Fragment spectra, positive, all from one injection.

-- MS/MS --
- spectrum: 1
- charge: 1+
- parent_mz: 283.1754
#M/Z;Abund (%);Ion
277.748;7;
258.165;7;
133.086;47;C6H13O3+ (*CCOCCOCCO)
117.055;7;C5H9O3+
99.044;17;C5H7O2+
89.060;100;C4H9O2+ (*CCOCCO)
80.948;10;
68.887;6;
64.925;6;
52.974;5;
Result: Best structure, with high confidence: Hexaethylene glycol, OCCOCCOCCOCCOCCOCCO (C12H26O7, [M+H]+). Likely class: Organooxygen compounds. tR 1.9 min.
Candidates for C12H26O7 [M+H]+, with the chance of each: Hexaethylene glycol, OCCOCCOCCOCCOCCOCCO: 0.93; something else: 0.07

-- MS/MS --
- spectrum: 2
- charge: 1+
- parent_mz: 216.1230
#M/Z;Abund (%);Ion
216.123;10;C10H18NO4+ (precursor)
198.221;3;
198.113;8;C10H16NO3+
194.944;6;
176.972;7;
170.118;67;C9H16NO2+
146.118;23;C7H16NO2+
144.081;100;C10H10N+
143.118;12;
136.100;4;
126.091;38;C7H12NO+
123.080;5;C8H11O+
100.076;25;C5H10NO+
97.065;5;C6H9O+
90.977;7;
80.948;22;
72.081;17;C4H10N+
50.896;3;
Result: Ion C10H18NO4+, likely [M+H]+ of C10H17NO4; structure open. tR 1.9 min.

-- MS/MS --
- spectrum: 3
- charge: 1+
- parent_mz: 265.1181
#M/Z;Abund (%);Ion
248.092;2;C13H14NO4+
166.086;2;
147.076;12;C5H11N2O3+
137.079;2;
136.076;15;C8H10NO+ (*N=C(O)Cc1ccccc1)
131.053;6;
130.050;100;C5H8NO3+ (*C(CCC(=N)O)C(=O)O)
129.066;13;C5H9N2O2+
101.071;3;C4H9N2O+
91.054;12;C7H7+ benzyl/tropylium
84.044;17;C4H6NO+
83.060;3;C4H7N2+
72.081;12;
Result: Level 2: Phenylacetylglutamine | C13H16N2O4 | [M+H]+ | O=C(O)C(CCC(=N)O)N=C(O)Cc1ccccc1. Belongs to Carboxylic acids and derivatives. tR 2.0 min.

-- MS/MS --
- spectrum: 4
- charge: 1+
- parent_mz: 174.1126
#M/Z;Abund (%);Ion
174.113;12;C8H16NO3+ (precursor)
158.003;25;
157.105;9;
156.138;7;
156.102;100;C8H14NO2+
154.143;4;
151.938;8;
139.076;6;C8H11O2+
138.091;5;C8H12NO+
134.057;3;
128.143;11;
126.955;9;
125.003;56;
113.060;4;C6H9O2+
111.081;7;C7H11O+
108.090;3;
106.992;40;
100.112;22;C6H14N+
98.043;3;
97.065;19;C6H9O+
97.008;7;
95.085;10;C7H11+
92.900;3;
90.931;3;
90.928;3;
90.055;4;
87.044;5;C4H7O2+
78.997;6;
72.081;5;C4H10N+
72.045;4;C3H6NO+
69.070;7;C5H9+
65.063;3;
64.968;3;
58.066;4;C3H8N+
52.986;3;
52.064;3;
Result: Composition C8H16NO3+; not identified further. tR 2.1 min.

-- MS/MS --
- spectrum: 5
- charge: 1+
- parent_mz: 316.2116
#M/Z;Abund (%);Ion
316.212;38;C16H30NO5+ (precursor)
128.107;3;
123.117;19;C9H15+
115.039;4;C5H7O3+
103.095;6;
102.091;100;C5H12NO+
84.081;3;
81.070;5;C6H9+
62.060;6;C2H8NO+
Result: Ion C16H30NO5+, likely [M+H]+ of C16H29NO5; structure open. Likely class: Fatty Acyls. tR 2.1 min.
Candidates for C16H29NO5 [M+H]+, with the chance of each: COC(=O)CCC(=O)OCCN1C(C)(C)CC(O)CC1(C)C: 0.11; CC1(C)CC(OC(=O)CCCC(=O)O)CC(C)(C)N1CCO (in silico): 0.03; COC(=O)CCC(=O)OC1CC(C)(C)N(CCO)C(C)(C)C1 (in silico): 0.03; something else: 0.83

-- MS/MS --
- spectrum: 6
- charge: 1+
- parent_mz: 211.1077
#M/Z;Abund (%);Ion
211.107;13;C10H15N2O3+ (precursor)
206.184;4;
196.764;5;
194.129;15;
194.082;17;C10H12NO3+
193.886;4;
193.134;9;
193.097;13;C10H13N2O2+
192.102;8;
179.148;5;
176.071;26;C10H10NO2+
173.149;4;
168.102;28;C9H14NO2+
166.123;5;
151.095;14;
151.039;6;C8H7O3+
150.091;100;C9H12NO+
149.060;11;C9H9O2+
122.097;5;C8H12N+
112.076;5;C6H10NO+
111.080;4;C7H11O+
107.085;4;C8H11+
106.065;8;C7H8N+
105.034;12;C7H5O+
101.060;12;C5H9O2+
89.901;3;
88.076;8;C4H10NO+
87.044;4;C4H7O2+
83.049;4;
83.022;5;
80.948;8;
79.084;4;
70.065;5;C4H8N+
59.050;8;C3H7O+
55.055;5;C4H7+
Result: Ion C10H15N2O3+, likely [M+H]+ of C10H14N2O3; structure open. tR 2.1 min.
Candidates for C10H14N2O3 [M+H]+, with the chance of each: NC(=O)c1ccn(CCCCC(=O)O)c1 (in silico): 0.10; something else: 0.90

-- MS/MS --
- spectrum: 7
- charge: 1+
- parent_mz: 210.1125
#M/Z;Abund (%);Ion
210.113;100;C11H16NO3+ (precursor)
194.081;24;C10H12NO3+
193.134;8;
193.097;8;
192.102;16;C11H14NO2+
182.118;11;C10H16NO2+
176.070;6;C10H10NO2+
168.102;27;C9H14NO2+
164.107;11;C10H14NO+
152.071;12;C8H10NO2+
150.091;13;C9H12NO+
149.060;23;C9H9O2+
146.030;6;
140.107;12;C8H14NO+
111.044;13;C6H7O2+
105.033;7;C7H5O+
100.076;20;C5H10NO+
97.076;6;
96.081;5;C6H10N+
89.060;9;
87.044;9;C4H7O2+
82.065;7;C5H8N+
80.948;5;
59.050;26;C3H7O+
Result: Composition C11H16NO3+; not identified further. tR 2.2 min.

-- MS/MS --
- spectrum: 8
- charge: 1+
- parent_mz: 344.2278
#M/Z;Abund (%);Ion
328.204;6;
327.201;33;C14H31O8+
316.902;3;
243.827;3;
239.149;3;
193.221;3;
177.112;14;C8H17O4+ (*CCOCCOCCOCCO)
174.909;3;
134.089;4;
133.086;65;C6H13O3+ (*CCOCCOCCO)
90.977;4;
90.063;5;
89.060;100;C4H9O2+ (*CCOCCO)
72.081;4;
50.026;2;
Result: Best structure, with high confidence: heptaethylene glycol, OCCOCCOCCOCCOCCOCCOCCO (C14H30O8, [M+NH4]+). Likely class: Organooxygen compounds. tR 2.2 min.
Candidates for C14H30O8 [M+NH4]+, with the chance of each: heptaethylene glycol, OCCOCCOCCOCCOCCOCCOCCO: 0.95; something else: 0.05

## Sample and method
Source: Homo sapiens
Mass spectrometer: Q Exactive
Study design: Stool metabolomics of people with schizophrenia in an aging study, measured by untargeted LC-MS in positive mode across two plates.
Method: positive mode, Q Exactive
Material: stool
Clinical group: schizophrenia
Data set: Schizophrenia and aging study
Repository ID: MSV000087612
